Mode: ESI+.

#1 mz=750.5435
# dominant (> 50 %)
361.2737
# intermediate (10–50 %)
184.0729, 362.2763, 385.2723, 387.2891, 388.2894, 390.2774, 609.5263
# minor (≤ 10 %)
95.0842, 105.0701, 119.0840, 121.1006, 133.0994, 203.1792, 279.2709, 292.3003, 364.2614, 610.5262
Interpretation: Ion formula C43H77NO7P+; adduct and structure open. (p = 1.00). RT 9.6 min.
Peaks:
95.0842 C7H11+
105.0701 C8H9+
119.0840 C9H11+
121.1006 C9H13+
133.0994 C10H13+
184.0729 C5H15NO4P+
203.1792 C15H23+
292.3003 C20H38N+
361.2737 C23H37O3+
387.2891 C25H39O3+
609.5263 C41H69O3+
610.5262 C37H73NO3P+

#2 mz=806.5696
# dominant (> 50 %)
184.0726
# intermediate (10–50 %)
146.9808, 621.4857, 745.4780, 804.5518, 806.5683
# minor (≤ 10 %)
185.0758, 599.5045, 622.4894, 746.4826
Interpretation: Likely formula C46H80NO8P ([M+H]+, ion C46H81NO8P+). (p = 0.94). RT 10.0 min.
Peaks:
184.0726 C5H15NO4P+
806.5683 precursor

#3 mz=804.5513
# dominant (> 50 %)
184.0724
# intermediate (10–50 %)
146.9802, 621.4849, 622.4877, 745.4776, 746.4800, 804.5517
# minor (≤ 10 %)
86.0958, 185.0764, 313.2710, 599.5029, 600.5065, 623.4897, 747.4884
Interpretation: Ion formula C44H80NNaO8P+; adduct and structure open. (p = 0.98). RT 10.0 min.
Peaks:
146.9802 C2H5NaO4P+
745.4776 C41H71NaO8P+ (loss of C3H9N)
804.5517 precursor

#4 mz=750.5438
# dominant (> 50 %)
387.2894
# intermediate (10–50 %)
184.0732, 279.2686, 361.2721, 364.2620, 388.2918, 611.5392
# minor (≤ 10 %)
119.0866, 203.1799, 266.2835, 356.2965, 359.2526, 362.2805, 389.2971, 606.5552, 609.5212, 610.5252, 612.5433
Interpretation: Ion formula C43H77NO7P+; adduct and structure open. (p = 1.00). RT 10.1 min.
Peaks:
203.1799 C15H23+
266.2835 C18H36N+
279.2686 C19H35O+
361.2721 C23H37O3+
387.2894 C25H39O3+
606.5552 C42H72NO+
609.5212 C41H69O3+
610.5252 C37H73NO3P+
611.5392 C41H71O3+

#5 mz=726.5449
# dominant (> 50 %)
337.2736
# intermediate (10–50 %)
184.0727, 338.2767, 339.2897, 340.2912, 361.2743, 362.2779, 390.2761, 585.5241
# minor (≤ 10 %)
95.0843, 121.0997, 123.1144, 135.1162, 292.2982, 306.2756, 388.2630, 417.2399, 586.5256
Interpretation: Ion formula C41H77NO7P+; adduct and structure open. Likely class: Glycerophospholipids. (p = 0.98). RT 10.1 min.
Peaks:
95.0843 C7H11+
121.0997 C9H13+
135.1162 C10H15+
184.0727 C5H15NO4P+
292.2982 C20H38N+
306.2756 C20H36NO+
337.2736 C21H37O3+
362.2779 C19H41NO3P+
388.2630 C27H34NO+
417.2399 C21H38O6P+
585.5241 C39H69O3+

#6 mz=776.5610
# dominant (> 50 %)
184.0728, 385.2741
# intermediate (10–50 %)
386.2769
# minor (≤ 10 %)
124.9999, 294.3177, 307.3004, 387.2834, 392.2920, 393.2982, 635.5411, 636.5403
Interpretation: Ion formula C45H79NO7P+; adduct and structure open. (p = 1.00). RT 10.5 min.
Peaks:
184.0728 C5H15NO4P+
307.3004 C21H39O+
635.5411 C43H71O3+

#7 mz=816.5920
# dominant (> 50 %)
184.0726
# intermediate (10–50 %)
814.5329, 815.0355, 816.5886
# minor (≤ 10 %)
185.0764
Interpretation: Lipid: PC O-40:8 (C48H82NO7P, [M+H]+). RT 10.6 min.
Peaks:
184.0726 C5H15NO4P+
816.5886 precursor

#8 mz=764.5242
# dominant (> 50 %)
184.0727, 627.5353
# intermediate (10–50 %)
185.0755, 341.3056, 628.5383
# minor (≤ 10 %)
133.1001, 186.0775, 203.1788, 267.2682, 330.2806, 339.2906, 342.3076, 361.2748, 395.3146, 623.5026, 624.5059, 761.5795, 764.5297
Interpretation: Ion formula probably C43H75NO8P+. (p = 0.81). RT 10.7 min.
Peaks:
184.0727 C5H15NO4P+
203.1788 C15H23+
623.5026 C41H67O4+
627.5353 C41H71O4+

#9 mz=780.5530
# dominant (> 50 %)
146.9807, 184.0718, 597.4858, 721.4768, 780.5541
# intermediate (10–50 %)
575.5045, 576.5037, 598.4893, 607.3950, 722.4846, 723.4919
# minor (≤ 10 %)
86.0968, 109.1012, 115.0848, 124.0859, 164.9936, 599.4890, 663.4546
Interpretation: Likely formula C42H80NO8P ([M+Na]+, ion C42H80NNaO8P+). (p = 0.94). RT 11.8 min.
Peaks:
86.0968 C5H12N+
109.1012 C8H13+
146.9807 C2H5NaO4P+
721.4768 C39H71NaO8P+ (loss of C3H9N)
723.4919 C39H73NaO8P+ (loss of C3H7N)
780.5541 precursor

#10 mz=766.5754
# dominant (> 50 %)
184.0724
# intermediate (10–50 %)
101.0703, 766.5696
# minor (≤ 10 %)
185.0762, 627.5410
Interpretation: Level 3: PC O-36:5 | C44H80NO7P | [M+H]+. RT 11.8 min.
Peaks:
184.0724 C5H15NO4P+
766.5696 precursor

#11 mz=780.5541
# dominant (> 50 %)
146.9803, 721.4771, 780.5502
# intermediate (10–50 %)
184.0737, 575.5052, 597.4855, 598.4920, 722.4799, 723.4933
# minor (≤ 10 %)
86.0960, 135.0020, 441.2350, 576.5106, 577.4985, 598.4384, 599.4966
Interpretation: Likely formula C42H80NO8P ([M+Na]+, ion C42H80NNaO8P+). (p = 0.94). RT 12.3 min.
Peaks:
86.0960 C5H12N+
146.9803 C2H5NaO4P+
721.4771 C39H71NaO8P+ (loss of C3H9N)
723.4933 C39H73NaO8P+ (loss of C3H7N)
780.5502 precursor

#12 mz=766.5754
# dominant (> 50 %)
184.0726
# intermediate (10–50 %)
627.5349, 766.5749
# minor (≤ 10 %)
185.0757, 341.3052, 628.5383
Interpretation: ether phosphatidylcholine; PC O-36:5; C44H80NO7P; [M+H]+. RT 13.1 min.
Peaks:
184.0726 C5H15NO4P+
627.5349 C41H71O4+
766.5749 precursor

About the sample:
Source given for the study: food metagenome
Acquired on: maXis
Material: lamb top round (100% grass fed)
Food type: Lamb_NS_as_to_cut_raw
Extract: ethanol
Method: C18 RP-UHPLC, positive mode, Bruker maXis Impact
Setting: food
Dataset: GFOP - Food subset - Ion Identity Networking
